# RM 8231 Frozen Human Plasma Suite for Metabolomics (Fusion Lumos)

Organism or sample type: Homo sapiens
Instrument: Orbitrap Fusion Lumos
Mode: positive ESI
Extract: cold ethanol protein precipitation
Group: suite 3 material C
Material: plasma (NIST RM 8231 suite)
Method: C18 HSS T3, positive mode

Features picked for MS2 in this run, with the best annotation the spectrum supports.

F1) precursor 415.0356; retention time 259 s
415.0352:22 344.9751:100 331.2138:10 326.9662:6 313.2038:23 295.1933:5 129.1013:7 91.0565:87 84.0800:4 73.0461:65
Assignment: No confident match or formula.

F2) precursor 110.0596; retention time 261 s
110.0592:100[C6H8NO+ (precursor)] 93.0566:20[C6H7N+•] 92.0488:9[C6H6N+] 83.0596:8 82.0645:35[C5H8N+] 80.0489:9[C5H6N+] 67.0411:26 65.0381:23[C5H5+] 56.0491:5[C3H6N+] 55.0538:13[C4H7+]
Assignment: Ion formula C6H8NO+; adduct and structure open. May be an in-source fragment.

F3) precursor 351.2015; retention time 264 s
351.2022:16[C17H27N4O4+ (precursor)] 337.2036:11 319.1925:4 294.1815:8 177.1013:66[C10H13N2O+] 147.1119:50[C6H15N2O2+] 130.0854:54[C6H12NO2+] 129.1013:27[C6H13N2O+] 120.0800:100[C8H10N+] 84.0801:52[C5H10N+]
Assignment: Likely formula C17H26N4O4 ([M+H]+, ion C17H27N4O4+).
Possible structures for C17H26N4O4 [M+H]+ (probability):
- glycylphenylalanyllysine, NCCCCC(NC(=O)C(Cc1ccccc1)NC(=O)CN)C(=O)O 57%
- none of these 43%

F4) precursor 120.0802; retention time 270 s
120.0799:82[C8H10N+ (precursor)] 106.0033:11 105.0439:10 103.0534:100[C8H7+] 95.0484:22 93.0691:13[C7H9+] 91.0535:19[C7H7+] 87.9928:9 77.0379:10[C6H5+] 55.9340:13
Assignment: Ion formula C8H10N+; adduct and structure open.

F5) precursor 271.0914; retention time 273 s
140.0333:52[C6H6NO3+] 139.0493:100[C6H7N2O2+] 133.0486:4[C5H9O4+] 122.0228:10[C6H4NO2+] 115.0381:3 85.0277:5[C4H5O2+] 73.0278:4[C3H5O2+] 57.0695:3 57.0331:10[C3H5O+] 55.0174:6[C3H3O+]
Assignment: Likely formula C11H14N2O6 ([M+H]+, ion C11H15N2O6+).
Possible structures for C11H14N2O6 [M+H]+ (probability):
- 1 Beta-ribofuranosylpyridin-4-one 3-carboxamide, NC(=O)c1cn(C2OC(CO)C(O)C2O)ccc1=O 9%
- NC(=O)c1cccn(C2OC(CO)C(O)C2O)c1=O 6%
- none of these 85%

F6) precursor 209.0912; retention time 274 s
174.0541:33[C10H8NO2+] 150.0542:17[C8H8NO2+] 146.0593:86[C9H8NO+] 136.0750:36[C8H10NO+ (*CC(=O)c1ccccc1N)] 132.0437:18[C8H6NO+] 120.0437:44[C7H6NO+ (*C(=O)c1ccccc1N)] 118.0645:48[C8H8N+] 99.0071:15[C4H3O3+] 94.0645:100[C6H8N+ (*c1ccccc1N)] 74.0232:35[C2H4NO2+]
Assignment: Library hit: Kynurenine; C10H12N2O3; [M+H]+; Nc1ccccc1C(=O)CC(N)C(=O)O.

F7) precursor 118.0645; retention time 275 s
118.0642:56[C8H8N+ (precursor)] 91.0535:100[C7H7+] 72.0802:20 65.0380:11[C5H5+] 59.0725:3 58.0647:3 56.9644:2 55.0538:10
Assignment: Ion formula C8H8N+; adduct and structure open. Likely class: Indoles and derivatives.

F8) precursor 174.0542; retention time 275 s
174.0542:50[C10H8NO2+ (precursor)] 146.0593:100[C9H8NO+] 132.0436:87[C8H6NO+] 128.0487:18[C9H6N+] 120.0436:20[C7H6NO+] 118.0644:40[C8H8N+] 117.0566:5 104.0487:5[C7H6N+] 95.0485:5 91.0535:15[C7H7+]
Assignment: Ion formula C10H8NO2+; adduct and structure open. May be an in-source fragment. May be an in-source fragment of F6.

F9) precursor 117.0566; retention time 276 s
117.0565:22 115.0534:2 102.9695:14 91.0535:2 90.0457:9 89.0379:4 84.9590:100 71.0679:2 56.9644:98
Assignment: Unknown.

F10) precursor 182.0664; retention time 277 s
182.0662:100[C6H8N5O2+ (precursor)] 167.0428:56[C5H5N5O2+•] 165.0397:16[C6H5N4O2+] 140.0445:9[C5H6N3O2+] 136.0746:11 119.9493:12 112.0493:11[C4H6N3O+] 91.9546:20 80.0488:9 55.9339:28
Assignment: Likely formula C6H7N5O2 ([M+H]+, ion C6H8N5O2+).
Possible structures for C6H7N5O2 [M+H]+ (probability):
- 2-imino-7-methyl-3H-purine-6,8-diol, Cn1c(=O)[nH]c2[nH]c(N)nc(=O)c21 10%
- none of these 90%

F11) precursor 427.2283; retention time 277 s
427.2297:15[C18H31N6O6+ (precursor)] 296.1336:14[C12H18N5O4+] 278.1226:10[C12H16N5O3+] 269.1596:34[C12H21N4O3+] 260.1123:14 251.1478:9 234.1343:8 225.0968:12[C9H13N4O3+] 161.0290:11 110.0704:100[C5H8N3+]
Assignment: Likely formula C18H30N6O6 ([M+H]+, ion C18H31N6O6+). Likely class: Polypeptides.

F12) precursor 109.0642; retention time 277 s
109.0646:42[C7H9O+ (precursor)] 95.0488:22[C6H7O+] 94.0411:31[C6H6O+•] 81.0697:52[C6H9+] 81.0333:34[C5H5O+] 79.0540:36[C6H7+] 67.0541:100[C5H7+] 65.0384:20[C5H5+] 55.0541:27[C4H7+] 53.0385:72[C4H5+]
Assignment: Likely formula C7H8O ([M+H]+, ion C7H9O+).

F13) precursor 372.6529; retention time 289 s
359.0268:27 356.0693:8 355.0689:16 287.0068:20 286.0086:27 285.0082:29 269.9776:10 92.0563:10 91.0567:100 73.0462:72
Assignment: Unassigned.

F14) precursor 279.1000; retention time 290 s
150.0575:54[C5H12NO2S+] 149.0226:23[C8H5O3+] 133.0309:75[C5H9O2S+] 130.0491:16[C5H8NO3+] 104.0521:100[C4H10NS+] 95.0849:16 84.0437:82[C4H6NO+] 81.0692:17 61.0102:19[C2H5S+] 56.0491:46[C3H6N+]
Assignment: C10H18N2O5S, [M+H]+: gamma-Glutamylmethionine or an isomer (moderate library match). CSCCC(NC(=O)CCC(N)C(=O)O)C(=O)O

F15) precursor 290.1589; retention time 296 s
290.1587:28[C13H24NO6+ (precursor)] 231.0855:7[C10H15O6+] 213.0748:18[C10H13O5+] 147.0641:5 129.0538:22[C6H9O3+] 111.0433:49[C6H7O2+] 101.0589:15[C5H9O2+] 85.0277:100[C4H5O2+] 83.0485:7[C5H7O+] 60.0803:18[C3H10N+]
Assignment: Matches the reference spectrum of CAR 6:1;O2: C13H23NO6, ion [M+H]+. Class: acylcarnitine.

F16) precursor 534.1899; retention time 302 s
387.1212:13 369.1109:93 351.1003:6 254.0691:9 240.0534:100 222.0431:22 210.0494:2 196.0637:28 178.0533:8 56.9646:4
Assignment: Unknown.

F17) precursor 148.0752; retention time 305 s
148.0748:16[C9H10NO+ (precursor)] 131.0483:13[C9H7O+] 120.0799:44[C8H10N+] 120.0435:9[C7H6NO+] 103.0534:100[C8H7+] 102.0905:10 95.0484:13[C6H7O+] 92.0486:8[C6H6N+] 91.0535:30[C7H7+] 84.0801:14
Assignment: Ion formula C9H10NO+; adduct and structure open.

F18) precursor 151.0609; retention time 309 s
151.0609:100[C6H7N4O+ (precursor)] 110.0343:43[C4H4N3O+] 105.0027:5 104.9628:3 94.0394:14[C4H4N3+] 86.9922:4 82.0394:7[C3H4N3+] 68.9817:3 56.9418:3 55.0287:4[C2H3N2+]
Assignment: Ion formula C6H7N4O+; adduct and structure open.

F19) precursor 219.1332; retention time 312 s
203.1422:5 173.1277:9[C8H17N2O2+] 132.1011:27[C6H14NO2+] 121.1004:2 93.0692:2 87.0547:3[C3H7N2O+] 86.0957:59[C5H12N+] 60.0439:100[C2H6NO+] 56.9644:2
Assignment: Neutral formula C9H18N2O4 ([M+H]+); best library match Serylleucine, SMILES CC(C)CC(NC(=O)C(N)CO)C(=O)O. Stereochemistry is not determined. Class: Organic acids and derivatives / Carboxylic acids and derivatives.

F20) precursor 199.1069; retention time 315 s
199.1073:30[C9H15N2O3+ (precursor)] 181.0963:38[C9H13N2O2+] 163.0857:96[C9H11N2O+] 137.0702:19[C7H9N2O+] 135.0909:100[C8H11N2+] 133.0751:27[C8H9N2+] 121.0753:99[C7H9N2+] 109.0753:18[C6H9N2+] 74.0958:24[C4H12N+] 61.0280:18[C2H5O2+]
Assignment: Likely formula C9H14N2O3 ([M+H]+, ion C9H15N2O3+). Likely class: Diazines.
Possible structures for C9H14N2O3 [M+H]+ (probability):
- 4-(6-methylpyrazin-2-yl)butane-1,2,3-triol, Cc1cncc(CC(O)C(O)CO)n1 16%
- 2-Methyl-3-(2',3',4'-trihydroxybutyl)pyrazine, Cc1nccnc1CC(O)C(O)CO 13%
- none of these 71%

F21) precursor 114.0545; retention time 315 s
114.0543:100[C5H8NO2+ (precursor)] 97.0106:16 86.0706:31 86.0594:46[C4H8NO+] 84.0802:18 72.0438:20[C3H6NO+] 71.0315:22 70.0645:21[C4H8N+] 68.0490:94[C4H6N+] 55.0175:16[C3H3O+]
Assignment: Ion formula C5H8NO2+; adduct and structure open. May be an in-source fragment.

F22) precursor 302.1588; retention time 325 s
302.1589:38[C14H24NO6+ (precursor)] 243.0836:9[C11H15O6+] 225.0738:10[C11H13O5+] 197.0802:17[C10H13O4+] 161.8902:7 113.0588:27[C6H9O2+] 85.0277:100[C4H5O2+] 71.0486:28[C4H7O+] 69.0333:6[C4H5O+] 60.0804:13[C3H10N+]
Assignment: acylcarnitine; CAR 7:2;O2; C14H23NO6; [M+H]+.

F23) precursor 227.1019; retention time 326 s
227.1026:6[C10H15N2O4+ (precursor)] 181.0965:6[C9H13N2O2+] 116.0698:88[C5H10NO2+] 84.9590:5 84.0437:100[C4H6NO+ (*C1CCC(=O)N1)] 70.0646:76[C4H8N+ pyrrolinium (proline/pyrrolidine immonium)] 57.0695:4 56.9645:5 56.0491:4[C3H6N+] 55.0540:4
Assignment: Putatively PyroGlu-Pro (C10H14N2O4, [M+H]+): O=C1CCC(C(=O)N2CCCC2C(=O)O)N1. Class: Organic acids and derivatives / Carboxylic acids and derivatives.

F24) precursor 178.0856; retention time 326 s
178.0849:21[C10H12NO2+ (precursor)] 132.0800:100[C9H10N+] 130.0643:25[C9H8N+] 117.0567:10 105.0690:16[C8H9+] 91.0536:7[C7H7+] 84.9589:7 80.0492:7[C5H6N+] 56.9644:13 55.9341:8
Assignment: Ion formula C10H12NO2+; adduct and structure open.

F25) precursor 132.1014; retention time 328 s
130.0649:8 117.0571:10 115.0540:3 91.0540:3 86.0962:100[C5H12N+] 86.0057:4 69.0697:15[C5H9+] 58.0650:3 55.9452:6 55.9343:7
Assignment: Likely formula C6H13NO2 ([M+H]+, ion C6H14NO2+). Likely class: Carboxylic acids and derivatives.
Possible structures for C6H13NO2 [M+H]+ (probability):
- Isoleucine, CCC(C)C(N)C(=O)O 27%
- Leucine, CC(C)CC(N)C(=O)O 5%
- none of these 68%

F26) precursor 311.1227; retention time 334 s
248.0916:10 202.0857:16[C12H12NO2+] 182.0806:35[C9H12NO3+ (*NC(Cc1ccc(O)cc1)C(=O)O)] 165.0541:88[C9H9O3+ (*C(Cc1ccc(O)cc1)C(=O)O)] 147.0434:19[C9H7O2+] 136.0750:100[C8H10NO+ tyrosine immonium] 130.0492:14[C5H8NO3+ (*C(=O)CCC(N)C(=O)O)] 123.0434:35[C7H7O2+] 119.0485:18[C8H7O+] 84.0438:53[C4H6NO+]
Assignment: Putatively Glutamyltyrosine (C14H18N2O6, [M+H]+): NC(CCC(=O)NC(Cc1ccc(O)cc1)C(=O)O)C(=O)O

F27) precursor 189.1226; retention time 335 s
189.1261:3 143.1170:6[C7H15N2O+] 132.1011:21[C6H14NO2+] 119.0292:4 105.0691:4 91.0534:3 86.0957:100[C5H12N+] 84.9591:6 56.9644:11 55.0538:3
Assignment: Likely formula C8H16N2O3 ([M+H]+, ion C8H17N2O3+). Likely class: Carboxylic acids and derivatives.

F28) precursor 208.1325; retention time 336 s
175.1177:13 120.0800:51[C8H10N+] 116.0697:8[C5H10NO2+] 95.0849:5[C7H11+] 84.9590:7 72.0802:100[C4H10N+] 70.0646:37[C4H8N+] 60.0552:12 56.9643:8 55.0538:45[C4H7+]
Assignment: Ion formula C12H18NO2+; adduct and structure open.

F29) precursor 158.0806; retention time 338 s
158.0803:44[C7H12NO3+ (precursor)] 143.0718:9 116.0699:12[C5H10NO2+] 112.0750:27[C6H10NO+] 98.0594:20[C5H8NO+] 84.0801:11[C5H10N+] 84.0437:10[C4H6NO+] 81.0328:10[C5H5O+] 70.0646:100[C4H8N+] 56.0491:16[C3H6N+]
Assignment: Likely formula C7H11NO3 ([M+H]+, ion C7H12NO3+).

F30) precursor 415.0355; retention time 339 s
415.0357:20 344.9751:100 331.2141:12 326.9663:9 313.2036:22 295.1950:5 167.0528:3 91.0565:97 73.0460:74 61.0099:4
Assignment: Not annotated.
